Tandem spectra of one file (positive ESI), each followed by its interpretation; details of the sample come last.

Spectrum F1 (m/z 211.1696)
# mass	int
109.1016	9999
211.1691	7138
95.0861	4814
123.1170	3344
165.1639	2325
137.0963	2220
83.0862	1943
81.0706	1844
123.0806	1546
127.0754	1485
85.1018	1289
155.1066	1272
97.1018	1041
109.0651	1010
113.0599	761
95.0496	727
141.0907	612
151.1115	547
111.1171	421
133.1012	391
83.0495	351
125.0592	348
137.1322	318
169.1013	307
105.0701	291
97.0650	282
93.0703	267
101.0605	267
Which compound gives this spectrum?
Ion C13H23O2+, likely [M+H]+ of C13H22O2; structure open. Confidence 0.99. Elutes at 5.9 min.
Fragment ions: 211.1691 = C13H23O2+ (precursor); 165.1639 = C12H21+ (CH2O2 lost); 155.1066 = C9H15O2+ (C4H8 lost); 151.1115 = C10H15O+ (C3H8O lost); 141.0907 = C8H13O2+ (C5H10 lost); 137.0963 = C9H13O+ (C4H10O lost); 127.0754 = C7H11O2+ (C6H12 lost); 123.1170 = C9H15+ (C4H8O2 lost); 123.0806 = C8H11O+ (C5H12O lost); 113.0599 = C6H9O2+ (C7H14 lost); 111.1171 = C8H15+; 109.1016 = C8H13+; 109.0651 = C7H9O+; 97.1018 = C7H13+; 95.0861 = C7H11+; 95.0496 = C6H7O+; 85.1018 = C6H13+; 83.0862 = C6H11+; 81.0706 = C6H9+

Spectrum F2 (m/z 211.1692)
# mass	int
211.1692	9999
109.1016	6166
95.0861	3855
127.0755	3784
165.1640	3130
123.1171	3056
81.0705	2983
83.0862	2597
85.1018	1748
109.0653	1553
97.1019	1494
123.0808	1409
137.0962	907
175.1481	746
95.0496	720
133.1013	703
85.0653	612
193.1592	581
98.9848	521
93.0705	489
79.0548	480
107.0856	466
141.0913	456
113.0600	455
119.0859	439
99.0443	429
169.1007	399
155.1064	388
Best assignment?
Ion C13H23O2+, likely [M+H]+ of C13H22O2; structure open. Confidence 0.94. Elutes at 6.0 min.
Fragment ions: 211.1692 = C13H23O2+ (precursor); 193.1592 = C13H21O+ (H2O lost); 175.1481 = C13H19+ (2 H2O lost); 165.1640 = C12H21+ (CH2O2 lost); 155.1064 = C9H15O2+ (C4H8 lost); 141.0913 = C8H13O2+ (C5H10 lost); 137.0962 = C9H13O+ (C4H10O lost); 133.1013 = C10H13+ (C3H10O2 lost); 127.0755 = C7H11O2+ (C6H12 lost); 123.1171 = C9H15+ (C4H8O2 lost); 123.0808 = C8H11O+ (C5H12O lost); 113.0600 = C6H9O2+ (C7H14 lost); 109.1016 = C8H13+; 109.0653 = C7H9O+; 107.0856 = C8H11+; 99.0443 = C5H7O2+; 97.1019 = C7H13+; 95.0861 = C7H11+; 95.0496 = C6H7O+; 93.0705 = C7H9+; 85.1018 = C6H13+; 85.0653 = C5H9O+; 83.0862 = C6H11+; 81.0705 = C6H9+; 79.0548 = C6H7+
Ranked candidates for C13H22O2 [M+H]+: 2-heptyl-3,4-dimethyl-2H-furan-5-one, CCCCCCCC1OC(=O)C(C)=C1C (17%); 5-methyl-3-(5-methylheptyl)furan-2(5H)-one, CCC(C)CCCCC1=CC(C)OC1=O (4%); 3-nonylideneoxolan-2-one, CCCCCCCCC=C1CCOC1=O (3%); something else (76%)

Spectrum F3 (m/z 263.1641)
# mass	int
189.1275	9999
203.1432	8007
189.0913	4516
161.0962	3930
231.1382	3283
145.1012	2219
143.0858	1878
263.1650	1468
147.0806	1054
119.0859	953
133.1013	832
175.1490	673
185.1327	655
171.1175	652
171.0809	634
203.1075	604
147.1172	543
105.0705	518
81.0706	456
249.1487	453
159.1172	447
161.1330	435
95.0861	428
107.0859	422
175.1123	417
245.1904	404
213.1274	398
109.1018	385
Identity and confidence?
Level 3: related to the [M+H-H2O]+ ion of Methyl jasmonate, CCC=CCC1C(=O)CCC1CC(=O)OC, with +C3H4O (+56.0262 Da). Ion formula C16H23O3+. The formula is firmer than the structure. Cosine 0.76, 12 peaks. Elutes at 5.8 min.
Fragment ions: 263.1650 = C16H23O3+ (precursor); 231.1382 = C15H19O2+ (CH4O lost); 213.1274 = C15H17O+ (CH6O2 lost); 203.1432 = C14H19O+ (C2H4O2 lost); 189.1275 = C13H17O+ (C3H6O2 lost); 189.0913 = C12H13O2+ (C4H10O lost); 175.1123 = C12H15O+ (C4H8O2 lost); 161.0962 = C11H13O+; 147.1172 = C11H15+; 147.0806 = C10H11O+; 133.1013 = C10H13+; 119.0859 = C9H11+; 107.0859 = C8H11+; 105.0705 = C8H9+; 81.0706 = C6H9+

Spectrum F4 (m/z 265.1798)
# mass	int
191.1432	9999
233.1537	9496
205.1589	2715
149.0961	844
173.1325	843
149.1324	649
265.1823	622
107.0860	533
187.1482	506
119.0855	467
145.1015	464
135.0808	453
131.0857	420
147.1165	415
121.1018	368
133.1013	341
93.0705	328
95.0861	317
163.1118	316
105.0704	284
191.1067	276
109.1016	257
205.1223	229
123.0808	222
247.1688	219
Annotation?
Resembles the [M+H-H2O]+ spectrum of Methyl jasmonate (CCC=CCC1C(=O)CCC1CC(=O)OC, m/z 207.1380); the precursor differs by +C3H6O. Ion formula C16H25O3+. The link is tentative. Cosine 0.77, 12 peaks. Elutes at 5.9 min.
Fragment ions: 265.1823 = C16H25O3+ (precursor); 247.1688 = C16H23O2+ (H2O lost); 233.1537 = C15H21O2+ (CH4O lost); 205.1589 = C14H21O+ (C2H4O2 lost); 191.1432 = C13H19O+ (C3H6O2 lost); 191.1067 = C12H15O2+ (C4H10O lost); 163.1118 = C11H15O+; 149.0961 = C10H13O+; 147.1165 = C11H15+; 133.1013 = C10H13+; 131.0857 = C10H11+; 119.0855 = C9H11+; 107.0860 = C8H11+; 105.0704 = C8H9+; 93.0705 = C7H9+

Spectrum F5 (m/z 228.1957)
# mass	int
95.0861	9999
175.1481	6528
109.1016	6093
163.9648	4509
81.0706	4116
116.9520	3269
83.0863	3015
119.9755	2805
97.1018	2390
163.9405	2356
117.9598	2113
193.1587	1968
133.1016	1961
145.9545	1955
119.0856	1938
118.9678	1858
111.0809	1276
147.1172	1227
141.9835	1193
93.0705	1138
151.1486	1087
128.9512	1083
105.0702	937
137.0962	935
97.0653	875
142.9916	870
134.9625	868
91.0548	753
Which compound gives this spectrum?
The ion is C13H26NO2+. Confidence 0.99. Elutes at 6.0 min.
Fragment ions: 193.1587 = C13H21O+ (H2O + NH3 lost); 175.1481 = C13H19+ (2 H2O + NH3 lost); 151.1486 = C11H19+ (C2H7NO2 lost); 147.1172 = C11H15+ (C2H11NO2 lost); 133.1016 = C10H13+ (C3H13NO2 lost); 119.0856 = C9H11+; 111.0809 = C7H11O+; 109.1016 = C8H13+; 105.0702 = C8H9+; 97.1018 = C7H13+; 97.0653 = C6H9O+; 95.0861 = C7H11+; 93.0705 = C7H9+; 91.0548 = C7H7+; 83.0863 = C6H11+; 81.0706 = C6H9+

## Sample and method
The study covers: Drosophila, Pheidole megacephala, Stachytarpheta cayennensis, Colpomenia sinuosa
Mass spectrometer: Q Exactive
Method: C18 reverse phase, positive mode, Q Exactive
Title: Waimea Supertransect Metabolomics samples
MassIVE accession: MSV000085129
